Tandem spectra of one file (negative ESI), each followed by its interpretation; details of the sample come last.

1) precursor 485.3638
++++, > 60 % at m/z 453.3377 [C30H45O3- (CH4O lost)].
+++, 25–60 % at m/z 451.3221 [C30H43O3- (CH6O lost)].
++, 5–25 % at m/z 97.0660 [C6H9O-]	405.3168 [C29H41O- (C2H8O3 lost)]	407.3325 [C29H43O- (C2H6O3 lost)]	441.3377 [C29H45O3- (C2H4O lost)]	452.3257	454.3410	485.3669 [C31H49O4- (precursor)].
+, ≤ 5 % at m/z 471.3488 [C30H47O4- (CH2 lost)].
-> Likely formula C31H50O4 ([M-H]-, ion C31H49O4-). Likely class: Prenol lipids. Energy setting: 27.5.

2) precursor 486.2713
++++, > 60 % at m/z 61.9884	423.2755.
++, 5–25 % at m/z 81.0347 [C5H5O-]	125.0245 [C6H5O3-]	401.2337	424.2788.
-> Formula only (level 4): ion C24H40NO9-; adduct uncertain. Energy setting: 27.5.

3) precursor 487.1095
++++, > 60 % at m/z 169.0143 [C7H5O5-].
+++, 25–60 % at m/z 111.0453 [C6H7O2-]	123.0090	125.0245 [C6H5O3-]	211.0248 [C9H7O6-]	271.0459 [C11H11O8-]	331.0670 [C13H15O10- (C7H8O4 lost)]	469.0987 [C20H21O13- (H2O lost)]	487.1077 [C20H23O14- (precursor)].
++, 5–25 % at m/z 93.0346 [C6H5O-].
-> Likely formula C20H24O14 ([M-H]-, ion C20H23O14-). Energy setting: 27.5.

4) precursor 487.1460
++++, > 60 % at m/z 487.1460 [C21H27O13- (precursor)].
++, 5–25 % at m/z 59.0138 [C2H3O2-]	71.0138 [C3H3O2-]	89.0245 [C3H5O3-]	101.0246 [C4H5O3-]	125.0246 [C6H5O3-]	169.0143 [C7H5O5-]	211.0247 [C9H7O6-]	271.0459 [C11H11O8-]	335.1346 [C14H23O9- (C7H4O4 lost)].
-> Ion formula C21H27O13-; adduct and structure open. Energy setting: 27.5.

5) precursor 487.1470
++++, > 60 % at m/z 487.1460 [C21H27O13- (precursor)].
+++, 25–60 % at m/z 169.0144 [C7H5O5-]	211.0249 [C9H7O6-]	271.0460 [C11H11O8-].
++, 5–25 % at m/z 59.0138 [C2H3O2-]	71.0138 [C3H3O2-]	89.0245 [C3H5O3-]	101.0246 [C4H5O3-]	125.0246 [C6H5O3-]	335.1348 [C14H23O9- (C7H4O4 lost)].
-> Likely formula C21H28O13 ([M-H]-, ion C21H27O13-). Energy setting: 27.5.

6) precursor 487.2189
++++, > 60 % at m/z 487.2188 [C23H35O11- (precursor)].
++, 5–25 % at m/z 123.0089	125.0246 [C6H5O3-]	151.0039	169.0144 [C7H5O5-].
+, ≤ 5 % at m/z 59.0139 [C2H3O2-]	71.0138 [C3H3O2-]	139.0039	140.0117 [C6H4O4-•]	168.0067 [C7H4O5-•].
-> Likely formula C23H36O11 ([M-H]-, ion C23H35O11-). Energy setting: 27.5.

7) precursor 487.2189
++++, > 60 % at m/z 487.2187 [C23H35O11- (precursor)].
++, 5–25 % at m/z 123.0090	125.0246 [C6H5O3-]	139.0037	151.0038	169.0143 [C7H5O5-].
+, ≤ 5 % at m/z 59.0139 [C2H3O2-]	71.0139 [C3H3O2-]	107.0139	168.0065 [C7H4O5-•].
-> Likely formula C23H36O11 ([M-H]-, ion C23H35O11-). Energy setting: 27.5.

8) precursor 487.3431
++++, > 60 % at m/z 487.3437 [C30H47O5- (precursor)].
+, ≤ 5 % at m/z 59.0138 [C2H3O2-]	61.9883	71.0138 [C3H3O2-]	97.0659 [C6H9O-]	425.3456.
-> Ion formula C30H47O5-; adduct and structure open. Energy setting: 27.5.

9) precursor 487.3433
++++, > 60 % at m/z 487.3436 [C30H47O5- (precursor)].
+, ≤ 5 % at m/z 60.9930 [CHO3-]	351.2706 [C25H35O- (C5H12O4 lost)]	369.2810 [C25H37O2- (C5H10O3 lost)]	377.2856 [C27H37O- (C3H10O4 lost)]	393.3177 [C28H41O- (C2H6O4 lost)]	423.3274 [C29H43O2- (CH2O2 + H2O lost)]	441.3375 [C29H45O3- (CH2O2 lost)]	467.3175	469.3363.
-> Ion formula C30H47O5-; adduct and structure open. Energy setting: 27.5.

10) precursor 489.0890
++++, > 60 % at m/z 337.0778 [C12H17O11- (C7H4O4 lost)].
+++, 25–60 % at m/z 277.0562 [C10H13O9-]	489.0875 [C19H21O15- (precursor)].
++, 5–25 % at m/z 113.0245 [C5H5O3-]	113.9959 [C4H2O4-•]	115.0039 [C4H3O4-]	157.0143 [C6H5O5-]	169.0142 [C7H5O5-]	174.0169 [C6H6O6-•]	338.0809.
-> Likely formula C19H22O15 ([M-H]-, ion C19H21O15-). Energy setting: 27.5.
Ranked candidates for C19H22O15 [M-H]-: O=C1OC(C(O)CO)C(O)=C1OC1OC(COC(=O)c2cc(O)c(O)c(O)c2)C(O)C(O)C1O (in silico) 0.15; other 0.85

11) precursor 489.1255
++++, > 60 % at m/z 489.1244 [C20H25O14- (precursor)].
+++, 25–60 % at m/z 169.0144 [C7H5O5-].
++, 5–25 % at m/z 113.0246 [C5H5O3-]	123.0089	125.0245 [C6H5O3-]	139.0039	151.0038	157.0143 [C6H5O5-]	211.0247 [C9H7O6-]	271.0460 [C11H11O8-].
-> Ion formula probably C20H25O14-. Energy setting: 27.5.

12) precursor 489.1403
++++, > 60 % at m/z 311.0562 [C17H11O6- (C7H14O5 lost)]	489.1404 [C24H25O11- (precursor)].
+++, 25–60 % at m/z 283.0613 [C16H11O5-]	312.0628	326.0795 [C18H14O6-•]	327.0868.
++, 5–25 % at m/z 255.0663 [C15H11O4-]	284.0669.
-> Likely formula C24H26O11 ([M-H]-, ion C24H25O11-). Likely class: Flavonoids. Energy setting: 27.5.
Ranked candidates for C24H26O11 [M-H]-: COc1c(C)c(O)c2c(=O)c(OC3OC(CO)C(O)C(O)C3O)c(-c3ccc(O)cc3)oc2c1C (in silico) 0.15; other 0.85

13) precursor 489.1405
++++, > 60 % at m/z 312.0640 [C17H12O6-•]	327.0874 [C18H15O6- (C6H10O5 lost)].
+++, 25–60 % at m/z 489.1404 [C24H25O11- (precursor)].
++, 5–25 % at m/z 283.0611 [C16H11O5-]	311.0563 [C17H11O6- (C7H14O5 lost)]	313.0677	328.0906.
-> Likely formula C24H26O11 ([M-H]-, ion C24H25O11-). Likely class: Flavonoids. Energy setting: 27.5.

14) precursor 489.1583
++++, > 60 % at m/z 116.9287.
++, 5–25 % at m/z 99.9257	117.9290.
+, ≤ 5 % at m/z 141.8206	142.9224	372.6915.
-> Unassigned. Energy setting: 27.5.

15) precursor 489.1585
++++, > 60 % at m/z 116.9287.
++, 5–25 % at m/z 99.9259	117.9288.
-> No confident match or formula. Energy setting: 27.5.

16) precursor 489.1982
++++, > 60 % at m/z 179.1078 [C11H15O2-].
+++, 25–60 % at m/z 59.0138 [C2H3O2-]	71.0139 [C3H3O2-]	283.1036 [C10H19O9-]	489.1986 [C22H33O12- (precursor)].
++, 5–25 % at m/z 89.0245 [C3H5O3-]	101.0245 [C4H5O3-]	113.0246 [C5H5O3-]	121.0508 [C4H9O4-]	135.1181 [C10H15-].
-> Ion formula C22H33O12-; adduct and structure open. Energy setting: 27.5.

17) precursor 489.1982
++++, > 60 % at m/z 179.1078 [C11H15O2-].
+++, 25–60 % at m/z 59.0138 [C2H3O2-]	71.0139 [C3H3O2-]	283.1036 [C10H19O9-]	489.1986 [C22H33O12- (precursor)].
++, 5–25 % at m/z 89.0245 [C3H5O3-]	101.0245 [C4H5O3-]	113.0246 [C5H5O3-]	121.0508 [C4H9O4-]	135.1181 [C10H15-].
-> Ion formula C22H33O12-; adduct and structure open. Energy setting: 27.5.

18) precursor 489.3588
++++, > 60 % at m/z 489.3589 [C30H49O5- (precursor)].
+++, 25–60 % at m/z 427.3584 [C29H47O2- (CH2O3 lost)].
++, 5–25 % at m/z 428.3622.
+, ≤ 5 % at m/z 445.3683 [C29H49O3- (CO2 lost)].
-> Ion formula C30H49O5-; adduct and structure open. Energy setting: 27.5.

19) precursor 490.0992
++++, > 60 % at m/z 176.0353 [C9H6NO3-]	338.0882 [C15H16NO8- (C7H4O4 lost)].
+++, 25–60 % at m/z 175.0275 [C9H5NO3-•].
++, 5–25 % at m/z 125.0245 [C6H5O3-]	169.0143 [C7H5O5-]	299.9912	315.0148	339.0916	490.0989 [C22H20NO12- (precursor)].
+, ≤ 5 % at m/z 146.0249.
-> Formula only (level 4): C22H21NO12, [M-H]-. Energy setting: 27.5.

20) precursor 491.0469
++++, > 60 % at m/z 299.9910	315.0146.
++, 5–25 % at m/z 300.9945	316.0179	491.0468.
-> Likely formula C21H16O14 ([M-H]-, ion C21H15O14-). Energy setting: 27.5.
Ranked candidates for C21H16O14 [M-H]-: COc1c(O)cc2c(=O)oc3c(O)c(OC4OC(C(=O)O)C(O)C(O)C4O)cc4c(=O)oc1c2c34 (in silico) 0.11; other 0.89

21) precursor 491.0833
++++, > 60 % at m/z 312.9990	328.0224	491.0831 [C22H19O13- (precursor)].
+++, 25–60 % at m/z 269.9807	297.9756.
++, 5–25 % at m/z 285.0040	314.0030	329.0261	476.0590.
+, ≤ 5 % at m/z 165.0196 [C8H5O4-].
-> Likely formula C22H20O13 ([M-H]-, ion C22H19O13-). Likely class: Tannins. Energy setting: 27.5.
Ranked candidates for C22H20O13 [M-H]-: 3,3'-Di-O-Methylellagic Acid 4'-Glucoside, COc1c(O)cc2c(=O)oc3c(OC)c(OC4OC(CO)C(O)C(O)C4O)cc4c(=O)oc1c2c34 0.20; COc1cc2c(=O)oc3c(OC)c(OC4OC(CO)C(O)C(O)C4O)cc4c(=O)oc(c1O)c2c34 (in silico) 0.03; COc1c(O)cc2c(=O)oc3c(OC)c(OC4OC(OC)C(O)C(O)C4O)cc4c(=O)oc1c2c34 0.03; other 0.74

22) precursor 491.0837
++++, > 60 % at m/z 329.0304 [C16H9O8- (C6H10O5 lost)]	491.0827 [C22H19O13- (precursor)].
+++, 25–60 % at m/z 298.9832	312.9993	314.0069.
++, 5–25 % at m/z 167.0347 [C8H7O4-]	270.9882	285.0042	297.9757	328.0222.
-> Likely formula C22H20O13 ([M-H]-, ion C22H19O13-). Energy setting: 27.5.

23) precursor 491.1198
++++, > 60 % at m/z 279.0147 [C12H7O8-].
+++, 25–60 % at m/z 202.9987	246.9885.
++, 5–25 % at m/z 119.0138	147.0089	175.0037	176.0115	191.0350 [C10H7O4-]	235.0249 [C11H7O6-]	280.0179.
-> Likely formula C23H24O12 ([M-H]-, ion C23H23O12-). Energy setting: 27.5.

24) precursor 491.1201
++++, > 60 % at m/z 279.0147 [C12H7O8-].
+++, 25–60 % at m/z 202.9988	246.9885.
++, 5–25 % at m/z 119.0140	147.0090	175.0038	176.0114	191.0351 [C10H7O4-]	235.0249 [C11H7O6-]	280.0182.
-> Likely formula C23H24O12 ([M-H]-, ion C23H23O12-). Energy setting: 27.5.

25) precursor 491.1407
++++, > 60 % at m/z 251.0562 [C12H11O6-]	281.0669 [C13H13O7-].
+++, 25–60 % at m/z 167.0351 [C8H7O4-]	209.0457 [C10H9O5-].
++, 5–25 % at m/z 123.0454 [C7H7O2-]	125.0246 [C6H5O3-]	239.0562 [C11H11O6-]	311.0779 [C14H15O8- (C6H12O6 lost)]	371.0985 [C16H19O10- (C4H8O4 lost)]	491.1347.
-> Ion formula C20H27O14-; adduct and structure open. Likely class: Organooxygen compounds. Energy setting: 27.5.

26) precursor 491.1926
++++, > 60 % at m/z 119.0503 [C8H7O-]	163.0401 [C9H7O3-].
+, ≤ 5 % at m/z 59.0138 [C2H3O2-].
-> Likely formula C25H32O10 ([M-H]-, ion C25H31O10-). Energy setting: 27.5.

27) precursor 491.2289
++++, > 60 % at m/z 137.0246 [C7H5O3-]	491.2291 [C26H35O9- (precursor)].
+++, 25–60 % at m/z 93.0347 [C6H5O-]	145.0298 [C9H5O2-].
++, 5–25 % at m/z 59.0138 [C2H3O2-]	71.0139 [C3H3O2-]	85.0296 [C4H5O2-]	101.0246 [C4H5O3-]	117.0347 [C8H5O-]	163.0403 [C9H7O3-].
-> Likely formula C26H36O9 ([M-H]-, ion C26H35O9-). Energy setting: 27.5.

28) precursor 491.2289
++++, > 60 % at m/z 137.0245 [C7H5O3-]	491.2280 [C26H35O9- (precursor)].
+++, 25–60 % at m/z 93.0346 [C6H5O-].
++, 5–25 % at m/z 59.0138 [C2H3O2-]	71.0139 [C3H3O2-]	85.0296 [C4H5O2-]	101.0245 [C4H5O3-]	119.0504 [C8H7O-]	163.0399 [C9H7O3-].
+, ≤ 5 % at m/z 73.0295 [C3H5O2-].
-> Likely formula C26H36O9 ([M-H]-, ion C26H35O9-). Energy setting: 27.5.

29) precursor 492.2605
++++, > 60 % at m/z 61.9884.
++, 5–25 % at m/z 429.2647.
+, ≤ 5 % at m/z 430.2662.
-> Ion formula probably C26H38NO8-. Energy setting: 27.5.

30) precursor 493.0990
++++, > 60 % at m/z 135.0453 [C8H7O2-]	179.0350 [C9H7O4-]	493.0988 [C22H21O13- (precursor)].
+++, 25–60 % at m/z 125.0245 [C6H5O3-]	169.0143 [C7H5O5-]	313.0564 [C13H13O9- (C9H8O4 lost)].
++, 5–25 % at m/z 107.0139	123.0090.
+, ≤ 5 % at m/z 136.0488	151.0039.
-> Ion formula C22H21O13-; adduct and structure open. Energy setting: 27.5.

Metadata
Organism listed for the study: Syzygium hancei
MS platform: Q Exactive
Study: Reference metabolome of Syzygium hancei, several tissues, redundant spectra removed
